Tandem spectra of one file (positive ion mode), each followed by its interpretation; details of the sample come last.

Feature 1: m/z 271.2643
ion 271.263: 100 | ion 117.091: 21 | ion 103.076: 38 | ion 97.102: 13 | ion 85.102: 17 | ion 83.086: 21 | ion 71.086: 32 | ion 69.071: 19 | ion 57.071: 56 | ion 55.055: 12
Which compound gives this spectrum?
Ion C17H35O2+, likely [M+H]+ of C17H34O2; structure open. Elutes at 21.7 min.
Peak assignments: m/z 271.263 precursor; m/z 117.091 C6H13O2+ loss of C11H22; m/z 103.076 C5H11O2+ loss of C12H24; m/z 97.102 C7H13+ loss of C10H22O2; m/z 85.102 C6H13+ loss of C11H22O2; m/z 83.086 C6H11+ loss of C11H24O2; m/z 71.086 C5H11+; m/z 69.071 C5H9+; m/z 57.071 C4H9+; m/z 55.055 C4H7+
Candidates for C17H34O2 [M+H]+, with the chance of each: Methyl hexadecanoate, CCCCCCCCCCCCCCCC(=O)OC 0.38; none of these 0.62

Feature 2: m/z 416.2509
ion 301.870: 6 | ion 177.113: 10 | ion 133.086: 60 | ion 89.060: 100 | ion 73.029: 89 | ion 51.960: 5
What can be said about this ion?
Ion C17H38NO10+, likely [M+NH4]+ of C17H34O10; structure open. Elutes at 21.7 min.
Peak assignments: m/z 177.113 C8H17O4+; m/z 133.086 C6H13O3+; m/z 89.060 C4H9O2+; m/z 73.029 C3H5O2+
Candidates for C17H34O10 [M+NH4]+, with the chance of each: O=COCCOCCOCCOCCOCCOCCOCCOCCO (in silico) 0.21; none of these 0.79

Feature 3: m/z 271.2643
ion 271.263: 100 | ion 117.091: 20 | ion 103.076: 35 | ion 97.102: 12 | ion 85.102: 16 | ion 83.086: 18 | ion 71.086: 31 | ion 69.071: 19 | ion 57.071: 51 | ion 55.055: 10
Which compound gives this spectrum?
Ion C17H35O2+, likely [M+H]+ of C17H34O2; structure open. Class: Fatty Acyls. Elutes at 21.7 min.
Peak assignments: m/z 271.263 precursor; m/z 117.091 C6H13O2+ loss of C11H22; m/z 103.076 C5H11O2+ loss of C12H24; m/z 97.102 C7H13+ loss of C10H22O2; m/z 85.102 C6H13+ loss of C11H22O2; m/z 83.086 C6H11+ loss of C11H24O2; m/z 71.086 C5H11+; m/z 69.071 C5H9+; m/z 57.071 C4H9+; m/z 55.055 C4H7+
Candidates for C17H34O2 [M+H]+, with the chance of each: Methyl hexadecanoate, CCCCCCCCCCCCCCCC(=O)OC 0.38; none of these 0.62

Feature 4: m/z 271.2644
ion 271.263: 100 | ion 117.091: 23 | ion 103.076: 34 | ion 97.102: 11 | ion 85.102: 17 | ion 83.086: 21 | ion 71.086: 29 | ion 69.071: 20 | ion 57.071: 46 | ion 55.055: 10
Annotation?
Ion C17H35O2+, likely [M+H]+ of C17H34O2; structure open. Elutes at 21.8 min.
Peak assignments: m/z 271.263 precursor; m/z 117.091 C6H13O2+ loss of C11H22; m/z 103.076 C5H11O2+ loss of C12H24; m/z 97.102 C7H13+ loss of C10H22O2; m/z 85.102 C6H13+ loss of C11H22O2; m/z 83.086 C6H11+ loss of C11H24O2; m/z 71.086 C5H11+; m/z 69.071 C5H9+; m/z 57.071 C4H9+; m/z 55.055 C4H7+
Candidates for C17H34O2 [M+H]+, with the chance of each: Methyl hexadecanoate, CCCCCCCCCCCCCCCC(=O)OC 0.38; none of these 0.62

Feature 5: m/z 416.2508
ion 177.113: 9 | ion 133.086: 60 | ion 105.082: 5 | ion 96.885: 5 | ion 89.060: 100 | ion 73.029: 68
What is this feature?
Ion C17H38NO10+, likely [M+NH4]+ of C17H34O10; structure open. Elutes at 21.8 min.
Peak assignments: m/z 177.113 C8H17O4+; m/z 133.086 C6H13O3+; m/z 89.060 C4H9O2+; m/z 73.029 C3H5O2+
Candidates for C17H34O10 [M+NH4]+, with the chance of each: O=COCCOCCOCCOCCOCCOCCOCCOCCO (in silico) 0.21; none of these 0.79

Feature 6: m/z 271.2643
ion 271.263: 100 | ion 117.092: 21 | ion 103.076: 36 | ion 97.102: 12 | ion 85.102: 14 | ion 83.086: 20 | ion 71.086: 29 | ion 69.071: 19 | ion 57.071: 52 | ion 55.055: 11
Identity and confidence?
Ion C17H35O2+, likely [M+H]+ of C17H34O2; structure open. Elutes at 21.8 min.
Peak assignments: m/z 271.263 precursor; m/z 117.092 C6H13O2+ loss of C11H22; m/z 103.076 C5H11O2+ loss of C12H24; m/z 97.102 C7H13+ loss of C10H22O2; m/z 85.102 C6H13+ loss of C11H22O2; m/z 83.086 C6H11+ loss of C11H24O2; m/z 71.086 C5H11+; m/z 69.071 C5H9+; m/z 57.071 C4H9+; m/z 55.055 C4H7+
Candidates for C17H34O2 [M+H]+, with the chance of each: Methyl hexadecanoate, CCCCCCCCCCCCCCCC(=O)OC 0.38; none of these 0.62

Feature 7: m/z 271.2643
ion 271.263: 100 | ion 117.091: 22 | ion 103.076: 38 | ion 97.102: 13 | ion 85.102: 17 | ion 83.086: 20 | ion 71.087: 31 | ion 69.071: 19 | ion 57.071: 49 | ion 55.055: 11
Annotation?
Ion C17H35O2+, likely [M+H]+ of C17H34O2; structure open. Elutes at 21.8 min.
Peak assignments: m/z 271.263 precursor; m/z 117.091 C6H13O2+ loss of C11H22; m/z 103.076 C5H11O2+ loss of C12H24; m/z 97.102 C7H13+ loss of C10H22O2; m/z 85.102 C6H13+ loss of C11H22O2; m/z 83.086 C6H11+ loss of C11H24O2; m/z 71.087 C5H11+; m/z 69.071 C5H9+; m/z 57.071 C4H9+; m/z 55.055 C4H7+
Candidates for C17H34O2 [M+H]+, with the chance of each: Methyl hexadecanoate, CCCCCCCCCCCCCCCC(=O)OC 0.38; none of these 0.62

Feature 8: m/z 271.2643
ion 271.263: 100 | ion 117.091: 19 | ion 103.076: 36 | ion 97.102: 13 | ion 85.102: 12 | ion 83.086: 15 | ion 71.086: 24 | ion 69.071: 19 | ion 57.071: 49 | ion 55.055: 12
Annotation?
Ion C17H35O2+, likely [M+H]+ of C17H34O2; structure open. Class: Fatty Acyls. Elutes at 21.9 min.
Peak assignments: m/z 271.263 precursor; m/z 117.091 C6H13O2+ loss of C11H22; m/z 103.076 C5H11O2+ loss of C12H24; m/z 97.102 C7H13+ loss of C10H22O2; m/z 85.102 C6H13+ loss of C11H22O2; m/z 83.086 C6H11+ loss of C11H24O2; m/z 71.086 C5H11+; m/z 69.071 C5H9+; m/z 57.071 C4H9+; m/z 55.055 C4H7+
Candidates for C17H34O2 [M+H]+, with the chance of each: Methyl hexadecanoate, CCCCCCCCCCCCCCCC(=O)OC 0.38; none of these 0.62

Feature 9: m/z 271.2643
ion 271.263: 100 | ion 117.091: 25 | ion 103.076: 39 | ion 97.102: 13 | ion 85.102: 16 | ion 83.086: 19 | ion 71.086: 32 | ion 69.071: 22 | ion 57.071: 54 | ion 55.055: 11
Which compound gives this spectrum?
Ion C17H35O2+, likely [M+H]+ of C17H34O2; structure open. Elutes at 22.0 min.
Peak assignments: m/z 271.263 precursor; m/z 117.091 C6H13O2+ loss of C11H22; m/z 103.076 C5H11O2+ loss of C12H24; m/z 97.102 C7H13+ loss of C10H22O2; m/z 85.102 C6H13+ loss of C11H22O2; m/z 83.086 C6H11+ loss of C11H24O2; m/z 71.086 C5H11+; m/z 69.071 C5H9+; m/z 57.071 C4H9+; m/z 55.055 C4H7+
Candidates for C17H34O2 [M+H]+, with the chance of each: Methyl hexadecanoate, CCCCCCCCCCCCCCCC(=O)OC 0.38; none of these 0.62

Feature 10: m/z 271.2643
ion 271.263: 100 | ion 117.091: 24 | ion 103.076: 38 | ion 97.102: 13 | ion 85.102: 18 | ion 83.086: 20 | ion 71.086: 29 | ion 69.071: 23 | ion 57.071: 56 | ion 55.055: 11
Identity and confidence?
Ion C17H35O2+, likely [M+H]+ of C17H34O2; structure open. Elutes at 22.0 min.
Peak assignments: m/z 271.263 precursor; m/z 117.091 C6H13O2+ loss of C11H22; m/z 103.076 C5H11O2+ loss of C12H24; m/z 97.102 C7H13+ loss of C10H22O2; m/z 85.102 C6H13+ loss of C11H22O2; m/z 83.086 C6H11+ loss of C11H24O2; m/z 71.086 C5H11+; m/z 69.071 C5H9+; m/z 57.071 C4H9+; m/z 55.055 C4H7+
Candidates for C17H34O2 [M+H]+, with the chance of each: Methyl hexadecanoate, CCCCCCCCCCCCCCCC(=O)OC 0.38; none of these 0.62

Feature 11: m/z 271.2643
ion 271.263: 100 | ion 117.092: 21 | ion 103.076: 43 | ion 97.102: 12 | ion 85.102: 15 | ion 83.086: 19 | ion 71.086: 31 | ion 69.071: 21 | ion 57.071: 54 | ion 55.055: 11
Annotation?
Ion C17H35O2+, likely [M+H]+ of C17H34O2; structure open. Elutes at 22.0 min.
Peak assignments: m/z 271.263 precursor; m/z 117.092 C6H13O2+ loss of C11H22; m/z 103.076 C5H11O2+ loss of C12H24; m/z 97.102 C7H13+ loss of C10H22O2; m/z 85.102 C6H13+ loss of C11H22O2; m/z 83.086 C6H11+ loss of C11H24O2; m/z 71.086 C5H11+; m/z 69.071 C5H9+; m/z 57.071 C4H9+; m/z 55.055 C4H7+
Candidates for C17H34O2 [M+H]+, with the chance of each: Methyl hexadecanoate, CCCCCCCCCCCCCCCC(=O)OC 0.38; none of these 0.62

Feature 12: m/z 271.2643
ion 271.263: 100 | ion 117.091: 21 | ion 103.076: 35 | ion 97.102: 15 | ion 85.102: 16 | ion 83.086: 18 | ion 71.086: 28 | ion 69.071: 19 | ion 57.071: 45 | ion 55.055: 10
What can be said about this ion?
Ion C17H35O2+, likely [M+H]+ of C17H34O2; structure open. Elutes at 22.1 min.
Peak assignments: m/z 271.263 precursor; m/z 117.091 C6H13O2+ loss of C11H22; m/z 103.076 C5H11O2+ loss of C12H24; m/z 97.102 C7H13+ loss of C10H22O2; m/z 85.102 C6H13+ loss of C11H22O2; m/z 83.086 C6H11+ loss of C11H24O2; m/z 71.086 C5H11+; m/z 69.071 C5H9+; m/z 57.071 C4H9+; m/z 55.055 C4H7+
Candidates for C17H34O2 [M+H]+, with the chance of each: Methyl hexadecanoate, CCCCCCCCCCCCCCCC(=O)OC 0.38; none of these 0.62

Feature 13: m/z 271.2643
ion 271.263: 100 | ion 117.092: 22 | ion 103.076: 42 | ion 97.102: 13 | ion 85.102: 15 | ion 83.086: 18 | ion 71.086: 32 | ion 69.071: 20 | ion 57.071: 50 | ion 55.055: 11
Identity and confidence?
Ion C17H35O2+, likely [M+H]+ of C17H34O2; structure open. Elutes at 22.1 min.
Peak assignments: m/z 271.263 precursor; m/z 117.092 C6H13O2+ loss of C11H22; m/z 103.076 C5H11O2+ loss of C12H24; m/z 97.102 C7H13+ loss of C10H22O2; m/z 85.102 C6H13+ loss of C11H22O2; m/z 83.086 C6H11+ loss of C11H24O2; m/z 71.086 C5H11+; m/z 69.071 C5H9+; m/z 57.071 C4H9+; m/z 55.055 C4H7+
Candidates for C17H34O2 [M+H]+, with the chance of each: Methyl hexadecanoate, CCCCCCCCCCCCCCCC(=O)OC 0.38; none of these 0.62

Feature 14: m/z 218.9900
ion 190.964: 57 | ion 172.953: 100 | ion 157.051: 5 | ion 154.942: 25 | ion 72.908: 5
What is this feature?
Not annotated. Elutes at 22.1 min.

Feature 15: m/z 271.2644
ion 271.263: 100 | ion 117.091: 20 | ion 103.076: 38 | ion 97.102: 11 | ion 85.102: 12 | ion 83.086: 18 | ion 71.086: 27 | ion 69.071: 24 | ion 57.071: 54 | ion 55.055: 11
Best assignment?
Ion C17H35O2+, likely [M+H]+ of C17H34O2; structure open. Elutes at 22.2 min.
Peak assignments: m/z 271.263 precursor; m/z 117.091 C6H13O2+ loss of C11H22; m/z 103.076 C5H11O2+ loss of C12H24; m/z 97.102 C7H13+ loss of C10H22O2; m/z 85.102 C6H13+ loss of C11H22O2; m/z 83.086 C6H11+ loss of C11H24O2; m/z 71.086 C5H11+; m/z 69.071 C5H9+; m/z 57.071 C4H9+; m/z 55.055 C4H7+
Candidates for C17H34O2 [M+H]+, with the chance of each: Methyl hexadecanoate, CCCCCCCCCCCCCCCC(=O)OC 0.38; none of these 0.62

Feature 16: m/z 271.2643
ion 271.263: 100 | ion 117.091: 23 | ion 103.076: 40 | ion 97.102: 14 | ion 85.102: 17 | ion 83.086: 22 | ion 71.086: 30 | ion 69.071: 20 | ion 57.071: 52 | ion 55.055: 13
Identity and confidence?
Ion C17H35O2+, likely [M+H]+ of C17H34O2; structure open. Class: Fatty Acyls. Elutes at 22.2 min.
Peak assignments: m/z 271.263 precursor; m/z 117.091 C6H13O2+ loss of C11H22; m/z 103.076 C5H11O2+ loss of C12H24; m/z 97.102 C7H13+ loss of C10H22O2; m/z 85.102 C6H13+ loss of C11H22O2; m/z 83.086 C6H11+ loss of C11H24O2; m/z 71.086 C5H11+; m/z 69.071 C5H9+; m/z 57.071 C4H9+; m/z 55.055 C4H7+
Candidates for C17H34O2 [M+H]+, with the chance of each: Methyl hexadecanoate, CCCCCCCCCCCCCCCC(=O)OC 0.38; none of these 0.62

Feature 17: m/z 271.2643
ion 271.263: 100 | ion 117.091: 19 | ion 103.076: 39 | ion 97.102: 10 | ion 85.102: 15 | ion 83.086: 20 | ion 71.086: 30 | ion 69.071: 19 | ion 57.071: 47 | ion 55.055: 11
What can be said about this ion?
Ion C17H35O2+, likely [M+H]+ of C17H34O2; structure open. Elutes at 22.2 min.
Peak assignments: m/z 271.263 precursor; m/z 117.091 C6H13O2+ loss of C11H22; m/z 103.076 C5H11O2+ loss of C12H24; m/z 97.102 C7H13+ loss of C10H22O2; m/z 85.102 C6H13+ loss of C11H22O2; m/z 83.086 C6H11+ loss of C11H24O2; m/z 71.086 C5H11+; m/z 69.071 C5H9+; m/z 57.071 C4H9+; m/z 55.055 C4H7+
Candidates for C17H34O2 [M+H]+, with the chance of each: Methyl hexadecanoate, CCCCCCCCCCCCCCCC(=O)OC 0.38; none of these 0.62

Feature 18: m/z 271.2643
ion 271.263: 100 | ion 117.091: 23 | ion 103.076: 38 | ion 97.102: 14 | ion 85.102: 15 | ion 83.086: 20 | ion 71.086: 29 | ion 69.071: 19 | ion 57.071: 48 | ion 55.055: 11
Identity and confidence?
Ion C17H35O2+, likely [M+H]+ of C17H34O2; structure open. Elutes at 22.4 min.
Peak assignments: m/z 271.263 precursor; m/z 117.091 C6H13O2+ loss of C11H22; m/z 103.076 C5H11O2+ loss of C12H24; m/z 97.102 C7H13+ loss of C10H22O2; m/z 85.102 C6H13+ loss of C11H22O2; m/z 83.086 C6H11+ loss of C11H24O2; m/z 71.086 C5H11+; m/z 69.071 C5H9+; m/z 57.071 C4H9+; m/z 55.055 C4H7+
Candidates for C17H34O2 [M+H]+, with the chance of each: Methyl hexadecanoate, CCCCCCCCCCCCCCCC(=O)OC 0.38; none of these 0.62

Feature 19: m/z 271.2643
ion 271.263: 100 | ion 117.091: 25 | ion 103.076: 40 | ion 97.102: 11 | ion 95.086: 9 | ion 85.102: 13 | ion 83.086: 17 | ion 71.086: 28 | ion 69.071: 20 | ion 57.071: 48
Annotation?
Ion C17H35O2+, likely [M+H]+ of C17H34O2; structure open. Class: Fatty Acyls. Elutes at 22.4 min.
Peak assignments: m/z 271.263 precursor; m/z 117.091 C6H13O2+ loss of C11H22; m/z 103.076 C5H11O2+ loss of C12H24; m/z 97.102 C7H13+ loss of C10H22O2; m/z 95.086 C7H11+ loss of C10H24O2; m/z 85.102 C6H13+ loss of C11H22O2; m/z 83.086 C6H11+ loss of C11H24O2; m/z 71.086 C5H11+; m/z 69.071 C5H9+; m/z 57.071 C4H9+
Candidates for C17H34O2 [M+H]+, with the chance of each: Methyl hexadecanoate, CCCCCCCCCCCCCCCC(=O)OC 0.38; none of these 0.62

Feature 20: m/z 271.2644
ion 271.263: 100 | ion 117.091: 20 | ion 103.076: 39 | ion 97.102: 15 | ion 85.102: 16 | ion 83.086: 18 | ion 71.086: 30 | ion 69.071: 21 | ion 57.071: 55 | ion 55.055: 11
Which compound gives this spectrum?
Ion C17H35O2+, likely [M+H]+ of C17H34O2; structure open. Elutes at 22.5 min.
Peak assignments: m/z 271.263 precursor; m/z 117.091 C6H13O2+ loss of C11H22; m/z 103.076 C5H11O2+ loss of C12H24; m/z 97.102 C7H13+ loss of C10H22O2; m/z 85.102 C6H13+ loss of C11H22O2; m/z 83.086 C6H11+ loss of C11H24O2; m/z 71.086 C5H11+; m/z 69.071 C5H9+; m/z 57.071 C4H9+; m/z 55.055 C4H7+
Candidates for C17H34O2 [M+H]+, with the chance of each: Methyl hexadecanoate, CCCCCCCCCCCCCCCC(=O)OC 0.38; none of these 0.62

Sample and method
Sample origin: Streptomyces coelicolor
Mass spectrometer: Diones UltiMate 3000
Preparation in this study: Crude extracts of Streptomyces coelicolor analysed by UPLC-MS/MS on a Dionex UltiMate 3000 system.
Data set: Streptomyces data August 2019
